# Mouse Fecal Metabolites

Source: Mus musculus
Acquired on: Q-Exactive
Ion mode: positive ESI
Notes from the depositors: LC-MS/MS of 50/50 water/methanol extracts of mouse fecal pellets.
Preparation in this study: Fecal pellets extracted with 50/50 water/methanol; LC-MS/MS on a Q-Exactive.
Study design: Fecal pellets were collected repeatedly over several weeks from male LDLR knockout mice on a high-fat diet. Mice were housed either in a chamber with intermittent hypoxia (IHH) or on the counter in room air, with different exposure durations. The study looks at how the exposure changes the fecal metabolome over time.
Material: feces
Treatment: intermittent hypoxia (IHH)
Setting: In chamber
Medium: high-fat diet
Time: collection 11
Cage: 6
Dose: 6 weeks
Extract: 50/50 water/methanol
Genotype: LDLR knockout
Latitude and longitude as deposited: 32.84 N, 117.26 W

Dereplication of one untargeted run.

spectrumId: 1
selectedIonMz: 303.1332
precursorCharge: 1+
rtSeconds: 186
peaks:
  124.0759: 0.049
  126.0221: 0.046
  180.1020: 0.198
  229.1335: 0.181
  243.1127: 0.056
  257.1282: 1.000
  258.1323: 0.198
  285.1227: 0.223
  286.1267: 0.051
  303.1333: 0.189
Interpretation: The ion is C16H19N2O4+.
Peaks: m/z 124.0759 C7H10NO+; m/z 180.1020 C10H14NO2+; m/z 229.1335 C14H17N2O+; m/z 243.1127 C14H15N2O2+; m/z 257.1282 C15H17N2O2+; m/z 285.1227 C16H17N2O3+; m/z 303.1333 C16H19N2O4+ precursor

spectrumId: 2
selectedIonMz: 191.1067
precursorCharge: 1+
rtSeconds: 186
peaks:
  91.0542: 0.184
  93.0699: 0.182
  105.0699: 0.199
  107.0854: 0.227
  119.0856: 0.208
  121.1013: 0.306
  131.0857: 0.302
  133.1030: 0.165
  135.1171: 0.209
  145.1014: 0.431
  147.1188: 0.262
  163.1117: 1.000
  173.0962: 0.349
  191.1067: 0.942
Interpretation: The ion is C12H15O2+.
Peaks: m/z 91.0542 C7H7+; m/z 93.0699 C7H9+; m/z 105.0699 C8H9+; m/z 107.0854 C8H11+; m/z 119.0856 C9H11+; m/z 121.1013 C9H13+; m/z 131.0857 C10H11+; m/z 135.1171 C10H15+; m/z 145.1014 C11H13+; m/z 163.1117 C11H15O+; m/z 173.0962 C12H13O+; m/z 191.1067 C12H15O2+ precursor

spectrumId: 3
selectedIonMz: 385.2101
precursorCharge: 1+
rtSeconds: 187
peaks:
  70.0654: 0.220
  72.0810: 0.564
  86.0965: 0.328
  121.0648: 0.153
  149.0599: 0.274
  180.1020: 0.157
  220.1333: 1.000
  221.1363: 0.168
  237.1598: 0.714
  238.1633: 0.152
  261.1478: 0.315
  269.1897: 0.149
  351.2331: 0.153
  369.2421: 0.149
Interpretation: The ion is C22H29N2O4+.
Peaks: m/z 70.0654 C4H8N+; m/z 72.0810 C4H10N+; m/z 86.0965 C5H12N+; m/z 121.0648 C8H9O+; m/z 149.0599 C9H9O2+; m/z 180.1020 C10H14NO2+; m/z 220.1333 C13H18NO2+; m/z 237.1598 C13H21N2O2+; m/z 261.1478 C16H21O3+; m/z 269.1897 C19H25O+

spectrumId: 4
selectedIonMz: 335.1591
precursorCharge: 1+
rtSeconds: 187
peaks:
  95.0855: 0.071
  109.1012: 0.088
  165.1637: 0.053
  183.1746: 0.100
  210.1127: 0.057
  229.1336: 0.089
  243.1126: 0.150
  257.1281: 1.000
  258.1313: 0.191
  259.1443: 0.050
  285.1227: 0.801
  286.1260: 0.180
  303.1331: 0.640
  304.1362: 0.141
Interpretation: C17H23N2O5+; most likely C17H22N2O5 as [M+H]+. No structure assigned.
Peaks: m/z 95.0855 C7H11+; m/z 109.1012 C8H13+; m/z 210.1127 C11H16NO3+; m/z 229.1336 C14H17N2O+; m/z 243.1126 C14H15N2O2+; m/z 257.1281 C15H17N2O2+; m/z 259.1443 C15H19N2O2+; m/z 285.1227 C16H17N2O3+; m/z 303.1331 C16H19N2O4+

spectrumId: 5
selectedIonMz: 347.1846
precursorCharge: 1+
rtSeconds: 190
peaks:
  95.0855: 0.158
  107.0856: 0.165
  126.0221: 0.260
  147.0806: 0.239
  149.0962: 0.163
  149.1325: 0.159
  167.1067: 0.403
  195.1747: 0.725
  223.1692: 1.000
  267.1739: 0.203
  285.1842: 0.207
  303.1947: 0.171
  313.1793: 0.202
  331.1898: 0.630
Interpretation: The ion is C20H27O5+.
Peaks: m/z 95.0855 C7H11+; m/z 107.0856 C8H11+; m/z 147.0806 C10H11O+; m/z 149.0962 C10H13O+; m/z 149.1325 C11H17+; m/z 167.1067 C10H15O2+; m/z 195.1747 C13H23O+; m/z 223.1692 C14H23O2+; m/z 267.1739 C19H23O+; m/z 285.1842 C19H25O2+; m/z 303.1947 C19H27O3+

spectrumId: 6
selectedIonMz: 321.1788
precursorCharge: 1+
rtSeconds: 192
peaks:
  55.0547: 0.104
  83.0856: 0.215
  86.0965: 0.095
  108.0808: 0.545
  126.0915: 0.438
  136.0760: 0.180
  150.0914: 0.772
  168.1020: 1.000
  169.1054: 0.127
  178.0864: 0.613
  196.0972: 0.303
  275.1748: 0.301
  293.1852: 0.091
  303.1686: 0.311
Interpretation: C17H25N2O4+; most likely C17H24N2O4 as [M+H]+. No structure assigned.
Peaks: m/z 55.0547 C4H7+; m/z 83.0856 C6H11+; m/z 86.0965 C5H12N+; m/z 108.0808 C7H10N+; m/z 126.0915 C7H12NO+; m/z 136.0760 C8H10NO+; m/z 150.0914 C9H12NO+; m/z 168.1020 C9H14NO2+; m/z 178.0864 C10H12NO2+; m/z 196.0972 C10H14NO3+; m/z 275.1748 C16H23N2O2+; m/z 293.1852 C16H25N2O3+; m/z 303.1686 C17H23N2O3+

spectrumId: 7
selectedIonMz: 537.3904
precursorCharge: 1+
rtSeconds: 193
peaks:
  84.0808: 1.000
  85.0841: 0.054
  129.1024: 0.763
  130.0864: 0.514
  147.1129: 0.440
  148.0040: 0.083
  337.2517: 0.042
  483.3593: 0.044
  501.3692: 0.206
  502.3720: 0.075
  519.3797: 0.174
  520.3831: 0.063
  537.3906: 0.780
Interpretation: C30H53N2O6+; most likely C30H52N2O6 as [M+H]+. No structure assigned.
Chance of each structure for C30H52N2O6 [M+H]+: Lys-bMCA, CC(CCC(=O)NC(CCCCN)C(=O)O)C1CCC2C3C(O)C(O)C4CC(O)CCC4(C)C3CCC12C (in silico), p=0.07; Lys-CA, CC(CCC(=O)NC(CCCCN)C(=O)O)C1CCC2C3C(O)CC4CC(O)CCC4(C)C3CC(O)C12C, p=0.05; something else, p=0.88
Peaks: m/z 84.0808 C5H10N+; m/z 129.1024 C6H13N2O+; m/z 130.0864 C6H12NO2+; m/z 147.1129 C6H15N2O2+; m/z 483.3593 C30H47N2O3+; m/z 501.3692 C30H49N2O4+; m/z 519.3797 C30H51N2O5+; m/z 537.3906 C30H53N2O6+ precursor

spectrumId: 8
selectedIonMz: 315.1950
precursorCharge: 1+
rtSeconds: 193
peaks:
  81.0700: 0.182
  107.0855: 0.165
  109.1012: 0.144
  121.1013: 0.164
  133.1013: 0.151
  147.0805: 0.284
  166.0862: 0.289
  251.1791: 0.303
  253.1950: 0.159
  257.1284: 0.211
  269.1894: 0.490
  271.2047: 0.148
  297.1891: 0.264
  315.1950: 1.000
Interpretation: The ion is C20H27O3+. Likely class: Prenol lipids.
Peaks: m/z 81.0700 C6H9+; m/z 107.0855 C8H11+; m/z 109.1012 C8H13+; m/z 121.1013 C9H13+; m/z 133.1013 C10H13+; m/z 147.0805 C10H11O+; m/z 251.1791 C19H23+; m/z 253.1950 C19H25+; m/z 269.1894 C19H25O+; m/z 271.2047 C19H27O+; m/z 315.1950 C20H27O3+ precursor
